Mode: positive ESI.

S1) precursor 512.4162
133.086, 999 = C6H13O3+; 327.202, 714 = C14H31O8+; 89.060, 659 = C4H9O2+; 177.112, 370 = C8H17O4+; 256.264, 117 = C16H34NO+; 357.439, 59; 221.139, 58 = C10H21O5+; 444.246, 56; 182.213, 51; 269.096, 48; 82.068, 47; 61.012, 42
Annotation: Ion C26H58NO8+, likely [M+NH4]+ of C26H54O8; structure open. Class: Organooxygen compounds.
Candidates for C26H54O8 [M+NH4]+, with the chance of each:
Dodecylheptaglycol, CCCCCCCCCCCCOCCOCCOCCOCCOCCOCCOCCO (30%)
CCCCCCCCCCC(C)OCCOCCOCCOCCOCCOCCOCCO (in silico) (5%)
other (65%)

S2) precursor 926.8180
603.534, 999 = C39H71O4+; 627.537, 447 = C41H71O4+; 339.290, 426 = C21H39O3+; 95.086, 159 = C7H11+; 205.196, 158 = C15H25+; 271.242, 125 = C20H31+; 289.253, 124 = C20H33O+; 109.101, 116 = C8H13+; 605.548, 116 = C39H73O4+; 265.253, 115 = C18H33O+; 81.070, 113 = C6H9+; 121.102, 108 = C9H13+; 97.101, 60 = C7H13+; 93.070, 56 = C7H9+; 247.242, 54 = C18H31+; 131.085, 54 = C10H11+; 107.085, 53 = C8H11+; 123.117, 50 = C9H15+; 105.070, 50 = C8H9+; 135.117, 41 = C10H15+
Annotation: Level 3: TG 56:5 | C59H104O6 | [M+NH4]+.

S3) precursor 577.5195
577.519, 999 = precursor; 95.086, 223 = C7H11+; 81.070, 161 = C6H9+; 71.086, 82 = C5H11+; 109.101, 78 = C8H13+; 83.086, 65 = C6H11+; 123.117, 63 = C9H15+; 57.070, 60 = C4H9+; 265.254, 57 = C18H33O+; 97.101, 55 = C7H13+; 69.070, 53 = C5H9+; 543.454, 51; 85.101, 46 = C6H13+; 480.473, 45; 239.237, 44 = C16H31O+; 417.825, 42; 343.831, 41; 160.812, 39; 149.133, 37 = C11H17+; 104.917, 35
Annotation: The ion is C37H69O4+. Class: Glycerolipids.

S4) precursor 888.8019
589.521, 999 = C38H69O4+; 591.534, 755 = C38H71O4+; 577.520, 731 = C37H69O4+; 617.542, 688; 524.023, 623; 795.601, 609; 239.943, 532
Annotation: Ion C56H106NO6+, likely [M+NH4]+ of C56H102O6; structure open. Class: Glycerolipids.

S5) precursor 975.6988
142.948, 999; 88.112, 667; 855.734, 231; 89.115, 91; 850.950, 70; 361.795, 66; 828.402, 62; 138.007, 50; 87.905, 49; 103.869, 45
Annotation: No confident match or formula.

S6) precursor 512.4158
133.086, 999 = C6H13O3+; 327.202, 919 = C14H31O8+; 89.060, 820 = C4H9O2+; 177.112, 299 = C8H17O4+; 256.263, 248 = C16H34NO+; 283.265, 113
Annotation: The ion is C26H58NO8+. Class: Organooxygen compounds.

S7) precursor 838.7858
565.521, 999 = C36H69O4+; 551.501, 694 = C35H67O4+; 579.536, 229 = C37H71O4+; 448.840, 207; 542.396, 193; 450.997, 157; 95.085, 157 = C7H11+; 436.032, 156; 306.989, 148; 421.223, 142; 227.943, 140; 411.103, 134
Annotation: [M+NH4]+ of TG 49:0, C52H100O6 (rule-based lipid annotation). Only the total of carbons and double bonds is known.

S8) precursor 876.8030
577.520, 999 = C37H69O4+; 603.535, 379 = C39H71O4+; 605.551, 208 = C39H73O4+; 575.503, 151 = C37H67O4+; 265.253, 89 = C18H33O+; 95.086, 88 = C7H11+; 579.535, 81 = C37H71O4+; 313.274, 71 = C19H37O3+; 121.101, 66 = C9H13+; 81.070, 63 = C6H9+; 83.086, 61 = C6H11+; 97.101, 57 = C7H13+; 109.101, 56 = C8H13+; 551.504, 56 = C35H67O4+; 339.290, 55 = C21H39O3+; 135.117, 52 = C10H15+; 239.236, 46 = C16H31O+; 247.243, 41 = C18H31+
Annotation: Level 3: TG 52:2 | C55H102O6 | [M+NH4]+.

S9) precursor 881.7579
881.758, 999 = precursor; 599.501, 112; 577.521, 72 = C37H69O4+; 625.519, 57 = C39H70NaO4+; 597.484, 19 = C37H66NaO4+; 173.998, 13; 603.539, 12; 114.043, 11
Annotation: Ion C55H102NaO6+, likely [M+Na]+ of C55H102O6; structure open.

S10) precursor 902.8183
603.535, 999 = C39H71O4+; 629.550, 185 = C41H73O4+; 577.519, 181 = C37H69O4+; 605.551, 130 = C39H73O4+; 601.520, 115 = C39H69O4+; 95.086, 110 = C7H11+; 339.289, 97 = C21H39O3+; 81.070, 93 = C6H9+; 265.252, 75 = C18H33O+; 97.101, 71 = C7H13+; 631.569, 68 = C41H75O4+; 135.117, 65 = C10H15+; 83.086, 64 = C6H11+; 551.504, 61 = C35H67O4+; 109.101, 58 = C8H13+; 69.070, 51 = C5H9+; 247.242, 49 = C18H31+; 121.101, 49 = C9H13+; 313.274, 47 = C19H37O3+; 579.533, 45 = C37H71O4+; 575.502, 40 = C37H67O4+; 123.117, 40 = C9H15+
Annotation: triacylglycerol; TG 54:3; C57H104O6; [M+NH4]+.

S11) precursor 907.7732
907.773, 999 = precursor; 625.519, 87; 603.536, 63 = C39H71O4+; 651.538, 21; 235.764, 16; 535.109, 15; 92.111, 13
Annotation: Tentative composition C57H104NaO6+.

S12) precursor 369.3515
369.352, 999 = precursor; 161.133, 240 = C12H17+; 147.117, 201 = C11H15+; 135.117, 154 = C10H15+; 175.148, 109 = C13H19+; 95.086, 102 = C7H11+; 109.101, 102 = C8H13+; 149.133, 97 = C11H17+; 215.180, 83 = C16H23+; 81.070, 73 = C6H9+; 243.211, 69 = C18H27+; 257.227, 64 = C19H29+; 203.180, 62 = C15H23+; 189.164, 62 = C14H21+; 259.242, 57 = C19H31+; 123.117, 53 = C9H15+; 97.101, 52 = C7H13+; 83.086, 48 = C6H11+; 111.117, 48 = C8H15+; 121.101, 47 = C9H13+; 163.148, 45 = C12H19+; 287.273, 45 = C21H35+ (loss of C6H10); 233.226, 44 = C17H29+; 71.086, 41 = C5H11+; 201.164, 40 = C15H21+; 219.211, 37 = C16H27+; 229.195, 36 = C17H25+; 217.195, 35 = C16H25+
Annotation: The ion is C27H45+.

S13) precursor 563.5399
57.070, 999 = C4H9+; 85.101, 667 = C6H13+; 71.086, 652 = C5H11+; 97.102, 608 = C7H13+; 57.034, 589 = C3H5O+; 563.542, 271 = precursor; 95.086, 255 = C7H11+; 83.086, 230 = C6H11+; 69.070, 192 = C5H9+; 85.121, 182; 554.473, 164; 95.995, 140
Annotation: Formula only (level 4): ion C37H71O3+; adduct uncertain.

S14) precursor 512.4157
133.086, 999 = C6H13O3+; 327.201, 856 = C14H31O8+; 89.060, 766 = C4H9O2+; 177.112, 347 = C8H17O4+; 256.264, 232 = C16H34NO+; 283.263, 69; 304.899, 66; 97.037, 65; 277.955, 61; 196.159, 60; 245.959, 56; 228.121, 55; 247.022, 55
Annotation: The ion is C26H58NO8+. Class: Organooxygen compounds.

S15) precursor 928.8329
605.550, 999 = C39H73O4+; 629.550, 462 = C41H73O4+; 95.086, 241 = C7H11+; 339.288, 230 = C21H39O3+; 341.305, 212 = C21H41O3+; 81.070, 210 = C6H9+; 289.252, 183 = C20H33O+; 627.530, 176; 577.516, 167; 271.243, 165 = C20H31+; 121.101, 148 = C9H13+; 655.562, 139; 205.195, 139 = C15H25+; 83.086, 124 = C6H11+; 71.086, 122 = C5H11+; 123.117, 106 = C9H15+; 313.274, 72 = C19H37O3+; 601.518, 69 = C39H69O4+; 109.101, 67 = C8H13+; 97.101, 64 = C7H13+; 135.117, 62 = C10H15+; 107.086, 59 = C8H11+; 605.458, 55; 93.070, 50 = C7H9+; 603.530, 45; 631.556, 42
Annotation: [M+NH4]+ of TG 56:4, C59H106O6 (rule-based lipid annotation).

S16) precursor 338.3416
338.342, 999 = precursor; 321.315, 389 = C22H41O+ (loss of NH3); 303.304, 263 = C22H39+ (loss of H2O + NH3); 97.101, 238 = C7H13+; 83.085, 178 = C6H11+; 111.117, 170 = C8H15+; 69.070, 157 = C5H9+; 95.086, 143 = C7H11+; 114.091, 131 = C6H12NO+; 109.101, 115 = C8H13+; 57.070, 68 = C4H9+; 135.117, 63 = C10H15+; 85.101, 61 = C6H13+; 100.076, 60 = C5H10NO+; 123.117, 59 = C9H15+; 71.086, 53 = C5H11+; 81.070, 50 = C6H9+; 125.133, 49 = C9H17+; 121.101, 48 = C9H13+; 177.164, 46 = C13H21+; 149.132, 45 = C11H17+; 156.138, 44 = C9H18NO+; 125.096, 42 = C8H13O+; 128.107, 42 = C7H14NO+; 142.123, 42 = C8H16NO+; 198.186, 40 = C12H24NO+; 137.133, 39 = C10H17+; 237.221, 38
Annotation: FA 22:1 amide, C22H43NO, [M+H]+ (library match).

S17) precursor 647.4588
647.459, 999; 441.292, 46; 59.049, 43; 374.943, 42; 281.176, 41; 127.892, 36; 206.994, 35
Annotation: Unassigned.

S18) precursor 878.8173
579.534, 999 = C37H71O4+; 577.519, 821 = C37H69O4+; 605.551, 636 = C39H73O4+; 88.112, 103; 591.528, 88; 97.101, 85 = C7H13+; 318.694, 74; 95.086, 71 = C7H11+; 83.085, 58 = C6H11+; 555.045, 58; 187.221, 58; 284.165, 54; 355.920, 51; 71.086, 47 = C5H11+; 107.112, 43
Annotation: The ion is C55H108NO6+.

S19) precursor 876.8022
577.519, 999 = C37H69O4+; 603.531, 477; 471.275, 88; 220.216, 82; 639.110, 82; 187.051, 80; 582.532, 80; 507.879, 79; 585.224, 76; 62.066, 70
Annotation: triacylglycerol; TG 52:2; C55H102O6; [M+NH4]+. Sum composition; the individual chains are not resolved.

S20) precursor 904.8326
605.550, 999 = C39H73O4+; 603.533, 330 = C39H71O4+; 631.566, 160 = C41H75O4+; 577.522, 147 = C37H69O4+; 265.253, 64 = C18H33O+; 88.112, 63 = C5H14N+; 95.086, 61 = C7H11+; 81.070, 54 = C6H9+; 567.098, 50; 604.537, 42; 83.086, 42 = C6H11+; 69.070, 41 = C5H9+
Annotation: triacylglycerol; TG 54:2; C57H106O6; [M+NH4]+.

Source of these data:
Species: Homo sapiens
Acquired on: Thermo Q Exactive Orbitrap
Method: positive polarity, reversed-phase C18
Extract: butanol-methanol (1:1)
Material: LNCaP AI cells
Strain: LNCaP AI
Run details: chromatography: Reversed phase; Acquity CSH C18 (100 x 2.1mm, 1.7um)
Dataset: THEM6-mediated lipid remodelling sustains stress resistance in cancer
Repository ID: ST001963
